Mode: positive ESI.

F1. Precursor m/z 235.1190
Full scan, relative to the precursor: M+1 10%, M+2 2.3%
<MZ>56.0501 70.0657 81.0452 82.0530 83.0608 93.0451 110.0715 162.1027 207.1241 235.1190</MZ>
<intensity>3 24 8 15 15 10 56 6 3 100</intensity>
<ion>"C3H6N+" "C4H8N+ pyrrolinium (proline/pyrrolidine immonium)" "C4H5N2+ from *Cc1cnc[nH]1" "" "C4H7N2+ from *Cc1cnc[nH]1" "C5H5N2+" "C5H8N3+ histidine immonium" "C9H12N3+ (loss of C2H3NO2)" "C10H15N4O+ (loss of CO)" "C11H15N4O2+ (precursor)"</ion>
-> [M+H]+ of Cyclo(his-pro) (C11H14N4O2); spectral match. O=C1NC(Cc2cnc[nH]2)C(=O)N2CCCC12. Belongs to Organic acids and derivatives > Carboxylic acids and derivatives. Eluted at 125 s. Collision energy 57.

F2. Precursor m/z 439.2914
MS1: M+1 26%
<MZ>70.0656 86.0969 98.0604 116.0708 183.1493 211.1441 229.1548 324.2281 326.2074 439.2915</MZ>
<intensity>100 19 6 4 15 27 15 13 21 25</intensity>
<ion>"C4H8N+" "C5H12N+" "C5H8NO+" "C5H10NO2+" "C10H19N2O+" "C11H19N2O2+" "C11H21N2O3+" "C17H30N3O3+" "C16H28N3O4+" "C22H39N4O5+ (precursor)"</ion>
-> C22H39N4O5+; most likely C22H38N4O5 as [M+H]+. No structure assigned. Likely class: Polypeptides. Eluted at 127 s. Collision energy 57.
Structure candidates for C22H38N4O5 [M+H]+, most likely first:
- CC(C)CC(N)C(=O)N1CCCC1C(=O)N1CCCC1C(=O)NC(CC(C)C)C(=O)O 4%
- CCC(C)C(NC(=O)C1CCCN1C(=O)C1CCCN1C(=O)C(N)CC(C)C)C(=O)O (in silico) 4%
- CCC(C)C(N)C(=O)N1CCCC1C(=O)N1CCCC1C(=O)NC(C(=O)O)C(C)CC (in silico) 3%
- CCC(C)C(N)C(=O)N1CCCC1C(=O)N1CCCC1C(=O)NC(CC(C)C)C(=O)O (in silico) 3%
- something else 86%

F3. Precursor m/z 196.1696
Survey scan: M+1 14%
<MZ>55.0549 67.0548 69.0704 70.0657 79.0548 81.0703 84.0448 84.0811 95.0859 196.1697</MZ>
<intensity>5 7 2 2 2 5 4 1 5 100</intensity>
<ion>"C4H7+" "C5H7+" "C5H9+" "C4H8N+" "C6H7+" "C6H9+" "C4H6NO+" "C5H10N+" "C7H11+" "C12H22NO+ (precursor)"</ion>
-> C12H22NO+; most likely C12H21NO as [M+H]+. No structure assigned. Eluted at 128 s. Collision energy 57.
Structure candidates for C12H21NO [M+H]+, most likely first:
- 5-[(E)-oct-1-enyl]pyrrolidin-2-one, CCCCCCC=CC1CCC(=O)N1 16%
- something else 84%

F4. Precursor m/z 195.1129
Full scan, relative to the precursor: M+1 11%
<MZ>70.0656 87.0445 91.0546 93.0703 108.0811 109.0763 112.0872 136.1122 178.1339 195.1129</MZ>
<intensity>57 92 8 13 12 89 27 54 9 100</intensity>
<ion>"C4H8N+" "C4H7O2+" "C7H7+" "C7H9+" "C7H10N+ (loss of C3H5NO2)" "C6H9N2+ (loss of C4H6O2)" "" "C9H14N+ (loss of CHNO2)" "" "C10H15N2O2+ (precursor)"</ion>
-> Best ion formula, uncertain: C10H15N2O2+. Eluted at 128 s. Collision energy 57.

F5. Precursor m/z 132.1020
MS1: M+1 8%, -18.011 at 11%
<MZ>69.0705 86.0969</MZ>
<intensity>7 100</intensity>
<ion>"C5H9+ (loss of CH5NO2)" "C5H12N+ (loss of CH2O2)"</ion>
-> C6H14NO2+; most likely C6H13NO2 as [M+H]+. No structure assigned. Likely class: Carboxylic acids and derivatives. Eluted at 128 s. Collision energy 57.
Structure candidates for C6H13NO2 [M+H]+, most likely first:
- Leucine, CC(C)CC(N)C(=O)O 26%
- Isoleucine, CCC(C)C(N)C(=O)O 8%
- something else 66%

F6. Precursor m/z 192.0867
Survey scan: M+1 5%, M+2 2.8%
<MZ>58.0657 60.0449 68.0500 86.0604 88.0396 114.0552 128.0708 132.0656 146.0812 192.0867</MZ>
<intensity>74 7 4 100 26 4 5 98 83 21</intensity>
<ion>"C3H8N+" "C2H6NO+" "" "C4H8NO+" "C3H6NO2+" "" "C6H10NO2+ (loss of CH2O2 + H2O)" "C5H10NO3+ (loss of C2H4O2)" "C6H12NO3+ (loss of CH2O2)" "C7H14NO5+ (precursor)"</ion>
-> C7H14NO5+; most likely C7H13NO5 as [M+H]+. No structure assigned. Likely class: Carboxylic acids and derivatives. Eluted at 129 s. Collision energy 57.
Structure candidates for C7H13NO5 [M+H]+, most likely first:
- CC(CC(=O)O)NC(CO)C(=O)O 21%
- COC(=O)C(C)NC(CO)C(=O)O (in silico) 6%
- something else 73%

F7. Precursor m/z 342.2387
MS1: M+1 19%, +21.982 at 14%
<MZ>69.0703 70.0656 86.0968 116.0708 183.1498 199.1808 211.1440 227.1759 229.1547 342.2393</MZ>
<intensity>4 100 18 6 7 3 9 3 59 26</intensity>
<ion>"C5H9+" "C4H8N+" "C5H12N+" "C5H10NO2+" "C10H19N2O+" "" "C11H19N2O2+" "" "C11H21N2O3+" "C17H32N3O4+ (precursor)"</ion>
-> diprotin A, C17H31N3O4, [M+H]+, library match (level 2). SMILES CCC(C)C(N)C(=O)N1CCCC1C(=O)NC(C(=O)O)C(C)CC Isomers are not excluded. Eluted at 129 s. Collision energy 57.

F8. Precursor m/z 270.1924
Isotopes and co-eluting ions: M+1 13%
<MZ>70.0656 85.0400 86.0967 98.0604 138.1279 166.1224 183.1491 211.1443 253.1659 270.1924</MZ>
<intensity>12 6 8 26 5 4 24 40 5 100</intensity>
<ion>"C4H8N+" "C3H5N2O+" "C5H12N+" "C5H8NO+" "C9H16N+" "C10H16NO+" "C10H19N2O+ (loss of C2H5N3O)" "C11H19N2O2+ (loss of CH5N3)" "C12H21N4O2+ (loss of NH3)" "C12H24N5O2+ (precursor)"</ion>
-> C12H24N5O2+; most likely C12H23N5O2 as [M+H]+. No structure assigned. Likely class: Carboxylic acids and derivatives. Eluted at 131 s. Collision energy 57.
Structure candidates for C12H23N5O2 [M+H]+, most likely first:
- cyclo(L-Leu-Arg), CC(C)CC1NC(=O)C(CCCNC(=N)N)NC1=O 44%
- CCC(C)C1NC(=O)C(CCCNC(=N)N)NC1=O (in silico) 7%
- something else 49%

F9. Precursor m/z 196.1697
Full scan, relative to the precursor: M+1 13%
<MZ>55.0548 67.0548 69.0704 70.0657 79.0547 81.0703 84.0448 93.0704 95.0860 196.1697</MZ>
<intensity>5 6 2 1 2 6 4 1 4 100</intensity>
<ion>"C4H7+" "C5H7+" "C5H9+" "C4H8N+" "C6H7+" "C6H9+" "C4H6NO+" "C7H9+" "C7H11+" "C12H22NO+ (precursor)"</ion>
-> The ion is C12H22NO+. Eluted at 132 s. Collision energy 57.

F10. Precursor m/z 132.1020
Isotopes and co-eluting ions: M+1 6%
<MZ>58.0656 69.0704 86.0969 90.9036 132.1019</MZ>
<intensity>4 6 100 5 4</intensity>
<ion>"C3H8N+ (loss of C3H6O2)" "C5H9+ (loss of CH5NO2)" "C5H12N+ (loss of CH2O2)" "" "C6H14NO2+ (precursor)"</ion>
-> The ion is C6H14NO2+. Likely class: Carboxylic acids and derivatives. Eluted at 132 s. Collision energy 57.

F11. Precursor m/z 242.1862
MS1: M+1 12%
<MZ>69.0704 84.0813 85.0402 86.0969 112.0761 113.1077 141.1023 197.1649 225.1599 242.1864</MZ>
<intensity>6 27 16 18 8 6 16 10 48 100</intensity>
<ion>"C5H9+" "C5H10N+" "C3H5N2O+" "C5H12N+" "C6H10NO+" "C6H13N2+" "C7H13N2O+" "C11H21N2O+ (loss of CH3NO)" "C12H21N2O2+ (loss of NH3)" "C12H24N3O2+ (precursor)"</ion>
-> C12H24N3O2+; most likely C12H23N3O2 as [M+H]+. No structure assigned. Eluted at 134 s. Collision energy 57.
Structure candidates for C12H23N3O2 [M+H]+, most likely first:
- 3-(4-aminobutyl)-6-(2-methylpropyl)piperazine-2,5-dione, CC(C)CC1NC(=O)C(CCCCN)NC1=O 34%
- 3-(4-aminobutyl)-6-[(2S)-butan-2-yl]piperazine-2,5-dione, CCC(C)C1NC(=O)C(CCCCN)NC1=O (in silico) 12%
- something else 54%

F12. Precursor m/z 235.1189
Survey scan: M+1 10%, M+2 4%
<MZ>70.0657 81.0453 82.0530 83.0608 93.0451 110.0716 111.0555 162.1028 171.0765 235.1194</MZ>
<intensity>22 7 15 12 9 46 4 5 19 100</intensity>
<ion>"C4H8N+ pyrrolinium (proline/pyrrolidine immonium)" "C4H5N2+ from *Cc1cnc[nH]1" "" "C4H7N2+ from *Cc1cnc[nH]1" "C5H5N2+" "C5H8N3+ histidine immonium" "" "C9H12N3+ (loss of C2H3NO2)" "" "C11H15N4O2+ (precursor)"</ion>
-> [M+H]+, C11H14N4O2, O=C1NC(Cc2cnc[nH]2)C(=O)N2CCCC12, Cyclo(his-pro) [level 2]. Compound class: Organic acids and derivatives / Carboxylic acids and derivatives. Eluted at 134 s. Collision energy 57.

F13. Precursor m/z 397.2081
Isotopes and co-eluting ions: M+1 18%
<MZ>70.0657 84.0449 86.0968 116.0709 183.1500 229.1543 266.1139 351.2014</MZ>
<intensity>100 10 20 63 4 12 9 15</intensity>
<ion>"C4H8N+" "C4H6NO+" "C5H12N+" "C5H10NO2+" "C10H19N2O+" "C11H21N2O3+" "C12H16N3O4+" ""</ion>
-> The ion is C18H29N4O6+. Likely class: Polypeptides. Eluted at 135 s. Collision energy 57.

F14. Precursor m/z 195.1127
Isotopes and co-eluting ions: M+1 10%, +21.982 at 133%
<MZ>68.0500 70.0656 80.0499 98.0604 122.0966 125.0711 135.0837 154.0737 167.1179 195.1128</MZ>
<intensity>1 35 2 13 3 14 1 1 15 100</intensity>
<ion>"" "C4H8N+" "C5H6N+" "C5H8NO+ (loss of C5H7NO)" "C8H12N+ (loss of C2H3NO2)" "C6H9N2O+ (loss of C4H6O)" "" "" "C9H15N2O+ (loss of CO)" "C10H15N2O2+ (precursor)"</ion>
-> The ion is C10H15N2O2+. Likely class: Carboxylic acids and derivatives. Possibly formed in the source. Eluted at 135 s. Collision energy 57.

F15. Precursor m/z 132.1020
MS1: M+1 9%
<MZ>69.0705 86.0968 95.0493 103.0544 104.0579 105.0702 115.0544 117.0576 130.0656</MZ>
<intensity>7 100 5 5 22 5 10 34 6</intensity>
<ion>"C5H9+ (loss of CH5NO2)" "C5H12N+ (loss of CH2O2)" "" "" "" "" "" "" ""</ion>
-> C6H14NO2+; most likely C6H13NO2 as [M+H]+. No structure assigned. Likely class: Carboxylic acids and derivatives. Eluted at 137 s. Collision energy 57.
Structure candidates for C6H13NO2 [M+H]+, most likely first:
- Isoleucine, CCC(C)C(N)C(=O)O 31%
- Leucine, CC(C)CC(N)C(=O)O 5%
- something else 64%

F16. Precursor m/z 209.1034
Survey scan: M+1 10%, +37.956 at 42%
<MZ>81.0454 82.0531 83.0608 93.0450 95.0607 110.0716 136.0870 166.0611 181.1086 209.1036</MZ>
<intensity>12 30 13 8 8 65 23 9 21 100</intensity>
<ion>"C4H5N2+" "" "C4H7N2+" "C5H5N2+" "C5H7N2+" "C5H8N3+ (loss of C4H5NO2)" "C7H10N3+ (loss of C2H3NO2)" "C7H8N3O2+ (loss of C2H5N)" "C8H13N4O+ (loss of CO)" "C9H13N4O2+ (precursor)"</ion>
-> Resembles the [M+H]+ spectrum of Cyclo(his-pro) (O=C1NC(Cc2cnc[nH]2)C(=O)N2CCCC12, m/z 235.1190); the precursor differs by -C2H2. Likely C9H12N4O2, observed as [M+H]+. Probably C2H2 fewer; the site is not known. Treat the relationship as a lead only. Eluted at 137 s. Collision energy 57.

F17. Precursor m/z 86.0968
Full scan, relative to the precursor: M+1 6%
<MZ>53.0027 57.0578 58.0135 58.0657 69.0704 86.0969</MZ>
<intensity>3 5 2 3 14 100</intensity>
<ion>"" "" "" "C3H8N+ (loss of C2H4)" "C5H9+ (loss of NH3)" "C5H12N+ (precursor)"</ion>
-> The ion is C5H12N+. Eluted at 138 s. Collision energy 57.
Structure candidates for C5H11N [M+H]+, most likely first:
- Piperidine, C1CCNCC1 27%
- 2,2-dimethylpropan-1-imine, CC(C)(C)C=N 5%
- 3-methylbut-3-en-2-amine, C=C(C)C(C)N 5%
- something else 63%

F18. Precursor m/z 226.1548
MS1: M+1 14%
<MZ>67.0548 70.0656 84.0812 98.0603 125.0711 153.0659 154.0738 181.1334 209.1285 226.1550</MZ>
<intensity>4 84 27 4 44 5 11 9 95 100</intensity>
<ion>"C5H7+" "C4H8N+" "C5H10N+" "C5H8NO+" "C6H9N2O+" "C7H9N2O2+ (loss of C4H11N)" "C7H10N2O2+•" "C10H17N2O+ (loss of CH3NO)" "C11H17N2O2+ (loss of NH3)" "C11H20N3O2+ (precursor)"</ion>
-> C11H20N3O2+; most likely C11H19N3O2 as [M+H]+. No structure assigned. Likely class: Carboxylic acids and derivatives. Eluted at 139 s. Collision energy 57.
Structure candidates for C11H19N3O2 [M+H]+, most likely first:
- NCCCCC1NC(=O)C2CCCN2C1=O 30%
- something else 70%

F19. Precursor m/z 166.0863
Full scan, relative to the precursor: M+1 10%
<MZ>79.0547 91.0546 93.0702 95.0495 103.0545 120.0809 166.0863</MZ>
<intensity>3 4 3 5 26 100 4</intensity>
<ion>"C6H7+ (loss of C3H5NO2)" "C7H7+ (loss of C2H5NO2)" "C7H9+ (loss of C2H3NO2)" "C6H7O+ (loss of C3H5NO)" "C8H7+ (loss of CH5NO2)" "C8H10N+ (loss of CH2O2)" "C9H12NO2+ (precursor)"</ion>
-> Phenylalanine, C9H11NO2, [M+H]+, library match (level 2). SMILES NC(Cc1ccccc1)C(=O)O. Eluted at 140 s. Collision energy 57.

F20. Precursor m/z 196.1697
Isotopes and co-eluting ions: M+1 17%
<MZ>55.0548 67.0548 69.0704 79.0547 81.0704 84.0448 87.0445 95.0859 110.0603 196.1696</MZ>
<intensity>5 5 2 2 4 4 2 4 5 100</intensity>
<ion>"C4H7+" "C5H7+" "C5H9+" "C6H7+" "C6H9+" "C4H6NO+" "" "C7H11+" "C6H8NO+ (loss of C6H14)" "C12H22NO+ (precursor)"</ion>
-> The ion is C12H22NO+. Eluted at 140 s. Collision energy 57.

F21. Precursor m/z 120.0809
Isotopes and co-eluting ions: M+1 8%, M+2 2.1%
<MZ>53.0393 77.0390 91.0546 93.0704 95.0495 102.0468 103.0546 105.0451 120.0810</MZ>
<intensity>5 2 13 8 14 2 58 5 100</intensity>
<ion>"C4H5+ (loss of C4H5N)" "" "C7H7+ (loss of CH3N)" "C7H9+ (loss of HCN)" "" "" "C8H7+ (loss of NH3)" "" "C8H10N+ (precursor)"</ion>
-> The ion is C8H10N+. Possibly formed in the source. Eluted at 141 s. Collision energy 57.

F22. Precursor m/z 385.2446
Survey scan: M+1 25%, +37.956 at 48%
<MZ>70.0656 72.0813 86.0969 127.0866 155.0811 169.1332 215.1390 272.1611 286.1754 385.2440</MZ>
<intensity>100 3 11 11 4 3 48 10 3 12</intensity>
<ion>"C4H8N+" "" "C5H12N+" "C6H11N2O+" "" "" "C10H19N2O3+" "C12H22N3O4+" "" "C18H33N4O5+ (precursor)"</ion>
-> C18H33N4O5+; most likely C18H32N4O5 as [M+H]+. No structure assigned. Likely class: Polypeptides. Eluted at 141 s. Collision energy 57.

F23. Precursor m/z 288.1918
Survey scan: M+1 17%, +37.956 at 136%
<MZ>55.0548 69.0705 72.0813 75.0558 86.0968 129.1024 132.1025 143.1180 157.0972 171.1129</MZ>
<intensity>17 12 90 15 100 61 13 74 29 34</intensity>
<ion>"C4H7+" "C5H9+" "C4H10N+" "C2H7N2O+" "C5H12N+" "C6H13N2O+" "C6H14NO2+" "C7H15N2O+" "C7H13N2O2+" "C8H15N2O2+"</ion>
-> C13H26N3O4+; most likely C13H25N3O4 as [M+H]+. No structure assigned. Likely class: Carboxylic acids and derivatives. Eluted at 142 s. Collision energy 57.
Structure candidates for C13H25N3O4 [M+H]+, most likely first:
- Gly-Val-Leu, CC(C)CC(NC(=O)C(NC(=O)CN)C(C)C)C(=O)O 31%
- Gly-Val-Ile, CCC(C)C(NC(=O)C(NC(=O)CN)C(C)C)C(=O)O 7%
- something else 62%

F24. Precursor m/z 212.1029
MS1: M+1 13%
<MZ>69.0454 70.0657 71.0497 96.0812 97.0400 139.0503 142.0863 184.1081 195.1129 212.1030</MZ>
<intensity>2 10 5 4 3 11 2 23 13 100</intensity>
<ion>"C3H5N2+" "C4H8N+" "C4H7O+" "C6H10N+" "C4H5N2O+" "C6H7N2O2+ (loss of C3H7NO)" "C7H12NO2+ (loss of C2H2N2O)" "C8H14N3O2+ (loss of CO)" "" "C9H14N3O3+ (precursor)"</ion>
-> The ion is C9H14N3O3+. Eluted at 142 s. Collision energy 57.

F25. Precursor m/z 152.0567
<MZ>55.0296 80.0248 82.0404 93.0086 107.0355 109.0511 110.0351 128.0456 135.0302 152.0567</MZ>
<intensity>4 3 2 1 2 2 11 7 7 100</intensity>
<ion>"C2H3N2+ (loss of C3H3N3O)" "C3H2N3+ (loss of C2H4N2O)" "C3H4N3+ (loss of C2H2N2O)" "C4HN2O+ (loss of CH5N3)" "C4H3N4+ (loss of CH3NO)" "C4H5N4+ (loss of HNCO)" "C4H4N3O+ (loss of CH2N2)" "" "C5H3N4O+ (loss of NH3)" "C5H6N5O+ (precursor)"</ion>
-> The ion is C5H6N5O+. Likely class: Imidazopyrimidines. Eluted at 144 s. Collision energy 57.

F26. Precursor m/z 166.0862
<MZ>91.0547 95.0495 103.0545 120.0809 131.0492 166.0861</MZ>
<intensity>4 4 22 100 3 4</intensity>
<ion>"C7H7+ (loss of C2H5NO2)" "" "C8H7+ (loss of CH5NO2)" "C8H10N+ (loss of CH2O2)" "C9H7O+ (loss of H2O + NH3)" "C9H12NO2+ (precursor)"</ion>
-> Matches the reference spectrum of Phenylalanine. Formula C9H11NO2, ion [M+H]+, structure NC(Cc1ccccc1)C(=O)O. Belongs to Organic acids and derivatives / Carboxylic acids and derivatives. Eluted at 145 s. Collision energy 57.

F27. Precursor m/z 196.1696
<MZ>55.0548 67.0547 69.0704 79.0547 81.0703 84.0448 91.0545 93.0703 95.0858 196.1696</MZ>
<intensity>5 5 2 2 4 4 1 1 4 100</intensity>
<ion>"C4H7+" "C5H7+" "C5H9+" "C6H7+" "C6H9+" "C4H6NO+" "C7H7+" "C7H9+" "C7H11+" "C12H22NO+ (precursor)"</ion>
-> C12H22NO+; most likely C12H21NO as [M+H]+. No structure assigned. Eluted at 145 s. Collision energy 57.
Structure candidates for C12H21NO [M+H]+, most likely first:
- 5-[(E)-oct-1-enyl]pyrrolidin-2-one, CCCCCCC=CC1CCC(=O)N1 16%
- something else 84%

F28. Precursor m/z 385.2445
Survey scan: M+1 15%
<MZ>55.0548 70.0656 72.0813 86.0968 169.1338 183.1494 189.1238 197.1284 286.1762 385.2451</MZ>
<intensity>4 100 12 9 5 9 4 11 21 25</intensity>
<ion>"C4H7+" "C4H8N+" "C4H10N+" "C5H12N+" "C9H17N2O+" "C10H19N2O+" "" "C10H17N2O2+" "C13H24N3O4+ (loss of C5H9NO)" "C18H33N4O5+ (precursor)"</ion>
-> C18H33N4O5+; most likely C18H32N4O5 as [M+H]+. No structure assigned. Likely class: Polypeptides. Eluted at 146 s. Collision energy 57.
Structure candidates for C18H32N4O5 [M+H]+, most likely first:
- CC(C)CC(NC(=O)C1CCCN1C(=O)C(N)C(C)C)C(=O)NCC(=O)O (in silico) 14%
- CCC(C)C(NC(=O)C1CCCN1C(=O)C(N)C(C)C)C(=O)NCC(=O)O (in silico) 5%
- something else 81%

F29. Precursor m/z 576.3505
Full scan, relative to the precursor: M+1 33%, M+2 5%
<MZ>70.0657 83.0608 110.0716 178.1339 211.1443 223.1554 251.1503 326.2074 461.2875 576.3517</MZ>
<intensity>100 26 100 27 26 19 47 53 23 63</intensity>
<ion>"C4H8N+" "C4H7N2+" "C5H8N3+" "C10H16N3+" "C11H19N2O2+" "" "" "" "C23H37N6O4+" "C28H46N7O6+ (precursor)"</ion>
-> C28H46N7O6+; most likely C28H45N7O6 as [M+H]+. No structure assigned. Likely class: Polypeptides. Eluted at 148 s. Collision energy 57.
Structure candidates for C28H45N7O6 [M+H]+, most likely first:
- CC(C)CC(NC(=O)C1CCCN1C(=O)C(CC(C)C)NC(=O)C(N)Cc1cnc[nH]1)C(=O)N1CCCC1C(=O)O 30%
- CC(C)CC(N)C(=O)NC(Cc1cnc[nH]1)C(=O)N1CCCC1C(=O)NC(CC(C)C)C(=O)N1CCCC1C(=O)O (in silico) 4%
- something else 66%

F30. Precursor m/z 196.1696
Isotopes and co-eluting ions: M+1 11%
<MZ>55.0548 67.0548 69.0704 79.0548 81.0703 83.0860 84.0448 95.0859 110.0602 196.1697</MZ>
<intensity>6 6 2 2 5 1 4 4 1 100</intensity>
<ion>"C4H7+" "C5H7+" "C5H9+" "C6H7+" "C6H9+" "C6H11+" "C4H6NO+" "C7H11+" "C6H8NO+ (loss of C6H14)" "C12H22NO+ (precursor)"</ion>
-> C12H22NO+; most likely C12H21NO as [M+H]+. No structure assigned. Eluted at 149 s. Collision energy 57.
Structure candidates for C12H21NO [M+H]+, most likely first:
- 5-[(E)-oct-1-enyl]pyrrolidin-2-one, CCCCCCC=CC1CCC(=O)N1 16%
- something else 84%

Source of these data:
Acquired on: Thermo Q Exactive HF hybrid Orbitrap
Medium: Brain Heart Infusion
Run type: medium control
Treatment: Memantinehydrochloride
Dose: 20 µM
Material: bacterial growth medium
Project: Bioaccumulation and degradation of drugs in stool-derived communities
